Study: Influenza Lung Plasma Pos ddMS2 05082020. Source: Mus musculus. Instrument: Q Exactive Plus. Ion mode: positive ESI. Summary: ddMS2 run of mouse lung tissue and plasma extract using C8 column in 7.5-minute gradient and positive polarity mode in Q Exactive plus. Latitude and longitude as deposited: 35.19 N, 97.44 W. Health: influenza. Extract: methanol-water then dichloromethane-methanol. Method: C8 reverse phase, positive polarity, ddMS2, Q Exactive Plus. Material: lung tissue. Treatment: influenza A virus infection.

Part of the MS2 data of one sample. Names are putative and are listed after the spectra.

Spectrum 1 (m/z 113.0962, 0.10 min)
strong (>30%): 69.0342 [C4H5O+ (C3H8 lost)] 67.0550 [C5H7+ (C2H6O lost)] 95.0860 [C7H11+ (H2O lost)]
medium (5-30%): 71.0499 [C4H7O+ (C3H6 lost)] 95.0498 57.0344 [C3H5O+ (C4H8 lost)] 69.0707 [C5H9+ (C2H4O lost)] 85.0656 [C5H9O+ (C2H4 lost)] 55.0551 [C4H7+ (C3H6O lost)] 113.0968 [C7H13O+ (precursor)] 93.0703
weak (<5%): 70.0295 67.0184 55.0186 68.0502 96.0089 91.9705 65.0389 71.0132 67.0296
Spectrum 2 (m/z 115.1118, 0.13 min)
strong (>30%): 69.0706 [C5H9+ (C2H6O lost)] 55.0550 [C4H7+ (C3H8O lost)]
medium (5-30%): 73.0654 [C4H9O+ (C3H6 lost)] 97.0652 59.0499 [C3H7O+ (C4H8 lost)] 80.0584 69.0343 79.0548
weak (<5%): 55.0187 73.0291 87.0444 53.0393 66.9796 111.0095 105.1219
Spectrum 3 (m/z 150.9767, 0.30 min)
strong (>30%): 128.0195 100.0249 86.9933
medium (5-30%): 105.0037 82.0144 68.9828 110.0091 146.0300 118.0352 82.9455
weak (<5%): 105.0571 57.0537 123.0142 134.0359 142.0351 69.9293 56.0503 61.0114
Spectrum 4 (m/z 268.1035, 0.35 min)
strong (>30%): 136.0620 [C5H6N5+]
medium (5-30%): 268.1036 [C10H14N5O4+ (precursor)] 164.9886 137.0460 [C5H5N4O+]
weak (<5%): 180.9835 152.0569 169.9861 231.9383 224.0625
Spectrum 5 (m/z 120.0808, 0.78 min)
strong (>30%): 120.0811 [C8H10N+ (precursor)] 103.0548 [C8H7+ (NH3 lost)]
medium (5-30%): 93.0704 [C7H9+ (HCN lost)]
weak (<5%): 91.0547 [C7H7+ benzyl/tropylium] 74.0607 95.0497 56.0503 92.0498 118.0655 102.0555 102.0919 100.0236 97.0080 114.9878 85.9815
Spectrum 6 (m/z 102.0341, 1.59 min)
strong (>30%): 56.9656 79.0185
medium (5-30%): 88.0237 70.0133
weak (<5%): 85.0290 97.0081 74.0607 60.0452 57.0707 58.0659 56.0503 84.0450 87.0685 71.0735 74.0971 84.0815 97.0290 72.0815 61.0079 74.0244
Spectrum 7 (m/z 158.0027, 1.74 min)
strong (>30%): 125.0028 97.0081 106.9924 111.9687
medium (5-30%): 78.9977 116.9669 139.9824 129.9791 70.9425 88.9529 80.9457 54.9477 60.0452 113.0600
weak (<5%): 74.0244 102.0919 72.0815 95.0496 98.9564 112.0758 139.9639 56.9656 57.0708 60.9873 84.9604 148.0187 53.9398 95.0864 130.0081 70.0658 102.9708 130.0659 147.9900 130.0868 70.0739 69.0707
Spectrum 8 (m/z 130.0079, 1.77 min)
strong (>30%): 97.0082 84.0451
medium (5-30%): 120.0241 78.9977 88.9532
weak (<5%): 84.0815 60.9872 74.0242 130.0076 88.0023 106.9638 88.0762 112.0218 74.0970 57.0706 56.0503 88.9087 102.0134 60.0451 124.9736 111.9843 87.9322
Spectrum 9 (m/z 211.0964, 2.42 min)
strong (>30%): 169.0861 [C9H13O3+ (C2H2O lost)] 211.0963 [C11H15O4+ (precursor)] 108.0446 127.0127 156.0111 111.0443 [C6H7O2+]
medium (5-30%): 123.0807 [C8H11O+ (C3H4O3 lost)] 109.0650 [C7H9O+] 81.0705 [C6H9+] 127.0754 [C7H11O2+ (C4H4O2 lost)] 119.0859 [C9H11+ (C2H4O4 lost)] 95.0861 [C7H11+] 105.0703 [C8H9+] 193.1226 201.9473 151.1121 143.0074 151.0755 [C9H11O2+ (C2H4O2 lost)] 85.0654 [C5H9O+] 133.1016 [C10H13+ (CH2O4 lost)] 67.0550 [C5H7+] 99.0809 [C6H11O+] 147.1171 65.0393 [C5H5+] 55.0550 [C4H7+] 93.0701 [C7H9+] 95.0497 [C6H7O+] 109.1014 [C8H13+] 165.1275 107.0857 [C8H11+] 57.0707 [C4H9+] 71.0498 [C4H7O+] 79.0550 [C6H7+] 92.0500 97.0655 [C6H9O+] 69.0342 [C4H5O+]
Spectrum 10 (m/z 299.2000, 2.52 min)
strong (>30%): 299.2004 [C20H27O2+ (precursor)]
medium (5-30%): 215.1434 [C15H19O+ (C5H8O lost)] 253.1960 [C19H25+ (CH2O2 lost)] 129.0700 [C10H9+] 281.1907 [C20H25O+ (H2O lost)] 169.1015 [C13H13+] 183.1169 [C14H15+] 155.0855 [C12H11+] 131.0859 [C10H11+] 117.0704 [C9H9+] 185.0961 [C13H13O+] 83.0499 [C5H7O+] 143.0859 [C11H11+] 197.1329 [C15H17+] 55.0551 [C4H7+] 91.0547 [C7H7+] 141.0699 [C11H9+] 111.0445 [C6H7O2+] 105.0703 [C8H9+] 67.0550 [C5H7+] 81.0705 [C6H9+] 239.1800 [C18H23+ (C2H4O2 lost)] 229.1225 [C15H17O2+ (C5H10 lost)] 157.1011 [C12H13+] 79.0549 [C6H7+] 107.0857 [C8H11+] 95.0861 [C7H11+] 165.0889 263.1792 [C20H23+ (2 H2O lost)] 173.1322 [C13H17+] 145.1013 [C11H13+] 145.0649 [C10H9O+] 93.0702 [C7H9+] 70.0620 128.0624 [C10H8+•] 69.0706 [C5H9+]
Spectrum 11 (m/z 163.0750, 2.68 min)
strong (>30%): 105.0340 [C7H5O+ (C3H6O lost)]
medium (5-30%): 163.0754 [C10H11O2+ (precursor)] 145.0649 [C10H9O+ (H2O lost)] 117.0701 [C9H9+ (CH2O2 lost)] 107.0496 [C7H7O+ (C3H4O lost)]
weak (<5%): 139.9823 140.0299 95.0496 107.0859 135.0806 121.1013 116.9664 93.0704 79.0547 81.0705 123.0805 91.0548 95.0860 53.0394 145.1009 67.0550 105.0702 80.9457
Spectrum 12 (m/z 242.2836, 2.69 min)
strong (>30%): 242.2843 [C16H36N+ (precursor)] 142.1592 [C9H20N+]
medium (5-30%): 186.2218 [C12H28N+ (C4H8 lost)] 100.1126 [C6H14N+] 184.2061 [C12H26N+ (C4H10 lost)]
weak (<5%): 130.1592 [C8H20N+] 88.0763 57.0706 127.0128 58.0659 128.1436 [C8H18N+] 74.0970 [C4H12N+] 67.0550 224.0659 69.0706 209.0537 55.0552 91.0546 81.0706
Spectrum 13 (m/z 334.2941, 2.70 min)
strong (>30%): 334.2952 [C18H40NO4+ (precursor)]
medium (5-30%): 88.0763 [C4H10NO+] 86.0606 [C4H8NO+] 130.0865 [C6H12NO2+] 70.0658 [C4H8N+] 204.1597 [C10H22NO3+]
weak (<5%): 57.0707 [C4H9+] 260.2220 [C14H30NO3+ (C4H10O lost)] 114.0917 [C6H12NO+] 112.0761 [C6H10NO+] 71.0863 [C5H11+] 186.1488 160.1334 [C8H18NO2+] 58.0660 [C3H8N+] 242.2108 316.2857 [C18H38NO3+ (H2O lost)] 74.0606 [C3H8NO+] 82.0658 [C5H8N+] 94.0657 [C6H8N+] 75.0447 [C3H7O2+] 56.0502 [C3H6N+] 68.0502 [C4H6N+] 72.0814 [C4H10N+] 57.0343 [C3H5O+] 148.0970 [C6H14NO3+] 69.0706 216.1958
Spectrum 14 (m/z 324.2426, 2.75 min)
strong (>30%): 324.2435 [C21H30N3+ (precursor)]
medium (5-30%): 280.1807 [C18H22N3+ (C3H8 lost)] 175.1233 [C11H15N2+]
weak (<5%): 150.1279 [C10H16N+] 294.1963 [C19H24N3+ (C2H6 lost)] 122.0969 [C8H12N+] 121.0889 148.1125 [C10H14N+] 106.0654 131.0599
Spectrum 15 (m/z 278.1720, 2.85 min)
strong (>30%): 278.1732 [C14H25NNaO3+ (precursor)]
medium (5-30%): 200.0822 173.0714 132.0445
weak (<5%): 91.0549 [C7H7+] 133.0525 146.0602 166.0476 [C6H9NNaO3+] 261.1016 107.0499 [C7H7O+] 160.0634 115.0549 [C9H7+] 79.0550 [C6H7+] 139.9879 81.0708 [C6H9+] 57.0708 107.0860 93.0702 134.0613 155.0601 234.0923 105.0707 245.1118
Spectrum 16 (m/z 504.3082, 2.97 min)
strong (>30%): 86.0970 [C5H12N+] 363.2887 88.0399 [C3H6NO2+]
medium (5-30%): 62.0609 [C2H8NO+] 104.1075 [C5H14NO+] 81.0705 [C6H9+] 125.0001 [C2H6O4P+] 163.0156 [C5H8O4P+] 67.0550 [C5H7+] 445.2703 98.9845 [H4O4P+] 95.0859 [C7H11+] 93.0704 [C7H9+] 69.0706 [C5H9+] 71.0736 79.0548 [C6H7+] 184.0731 [C5H15NO4P+] 105.0703 [C8H9+] 155.0102 [C3H8O5P+] 91.0550 [C7H7+] 55.0551 [C4H7+] 107.0862 [C8H11+] 121.1015 [C9H13+] 109.1016 [C8H13+] 83.0863 [C6H11+] 56.0388 332.2943 97.1018 [C7H13+] 486.2994 [C25H45NO6P+ (H2O lost)] 119.0859 [C9H11+] 263.2376 [C18H31O+] 57.0343 [C3H5O+]
weak (<5%): 72.0813 [C4H10N+] 57.0707 [C4H9+] 137.0003 [C3H6O4P+] 289.2529
Spectrum 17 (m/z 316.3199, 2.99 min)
strong (>30%): 316.3208 [C19H42NO2+ (precursor)]
medium (5-30%): 106.0867 [C4H12NO2+] 88.0763 [C4H10NO+] 70.0658 [C4H8N+] 57.0707 [C4H9+]
weak (<5%): 71.0862 [C5H11+] 298.3101 134.1177 98.0970 85.1017 [C6H13+] 116.1074 [C6H14NO+] 298.2740 102.0917 [C5H12NO+] 69.0706 [C5H9+] 81.0704 55.0550 [C4H7+] 58.0659 [C3H8N+] 83.0862 [C6H11+]
Spectrum 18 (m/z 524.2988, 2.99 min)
strong (>30%): 339.2893 [C21H39O3+] 88.0399 [C3H6NO2+] 98.9847 [H4O4P+] 184.0736 [C5H15NO4P+]
medium (5-30%): 106.0503 [C3H8NO3+] 155.0105 [C3H8O5P+] 69.0706 [C5H9+] 55.0550 [C4H7+] 83.0862 [C6H11+] 95.0861 [C7H11+] 81.0705 [C6H9+] 67.0549 [C5H7+] 60.0452 [C2H6NO+] 265.2525 [C18H33O+] 86.0970 [C5H12N+] 104.1075 [C5H14NO+] 419.2561 [C21H40O6P+] 97.1017 [C7H13+] 352.2849 [C21H38NO3+] 121.1013 [C9H13+] 125.0000 [C2H6O4P+] 109.1016 [C8H13+] 57.0707 [C4H9+] 93.0704 [C7H9+] 135.1170 [C10H15+] 173.0210 [C3H10O6P+] 57.0343 [C3H5O+] 79.0548 [C6H7+]
weak (<5%): 185.0769 107.0858 [C8H11+] 70.0294 105.1109 60.0815 247.2421 71.0863 97.0653

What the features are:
1 (113.0962): Likely formula C7H12O ([M+H]+, ion C7H13O+). Likely class: Organooxygen compounds.
Chance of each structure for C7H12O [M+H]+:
- 4-Heptenal, CCC=CCCC=O 26%
- 2-methylcyclohexanone, CC1CCCCC1=O 7%
- 1-Hepten-3-one, C=CC(=O)CCCC 5%
- 1,6-Heptadien-4-ol, C=CCC(O)CC=C 3%
- something else 59%
2 (115.1118): Likely formula C7H14O ([M+H]+, ion C7H15O+). Likely class: Organooxygen compounds.
3 (150.9767): Unknown.
4 (268.1035): Likely formula C10H13N5O4 ([M+H]+, ion C10H14N5O4+). Likely class: Purine nucleosides.
Chance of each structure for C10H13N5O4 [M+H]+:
- Adenosine, Nc1ncnc2c1ncn2C1OC(CO)C(O)C1O 33%
- 2-(hydroxymethyl)-5-(2-imino-1H-purin-9-yl)oxolane-3,4-diol, N=c1nc2c(c[nH]1)ncn2C1OC(CO)C(O)C1O 4%
- something else 63%
5 (120.0808): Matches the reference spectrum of Phenylethanolamine. Formula C8H11NO, ion [M+H-H2O]+, structure NCC(O)c1ccccc1. (Organonitrogen compounds)
6 (102.0341): Unassigned.
7 (158.0027): Not annotated.
8 (130.0079): Not annotated.
9 (211.0964): Composition C11H15O4+; not identified further.
Chance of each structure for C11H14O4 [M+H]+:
- 2-acetyl-5-methoxy-6,6-dimethylcyclohex-4-ene-1,3-dione, COC1=CC(=O)C(C(C)=O)C(=O)C1(C)C 5%
- CC(=O)OC1C2CC3C1OC(=O)C3C2C 4%
- CC(=O)OC1C2CC3C(=O)OC1(C)C3C2 4%
- something else 87%
10 (299.2000): Composition C20H27O2+; not identified further.
11 (163.0750): Composition C10H11O2+; not identified further.
12 (242.2836): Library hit: Tetrabutylammonium; C16H36N; [M]+; CCCC[N+](CCCC)(CCCC)CCCC. Compound class: Organic nitrogen compounds / Organonitrogen compounds.
13 (334.2941): Composition C18H40NO4+; not identified further.
14 (324.2426): Composition C21H30N3+; not identified further. Likely class: Benzene and substituted derivatives.
15 (278.1720): Composition C14H25NNaO3+; not identified further. This ion alone may not settle the call.
16 (504.3082): Composition C25H47NO7P+; not identified further. Likely class: Glycerophospholipids.
17 (316.3199): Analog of 2,2'-(Tetradecylimino)diethanol (CCCCCCCCCCCCCCN(CCO)CCO); mass difference +14.0157, +CH2. So [M+H]+ of C19H41NO2. Probably one more CH2 (methylated form or homolog); the site is not known. The scaffold is a hypothesis.
18 (524.2988): [M+H]+ of LPS 18:1, C24H46NO9P.
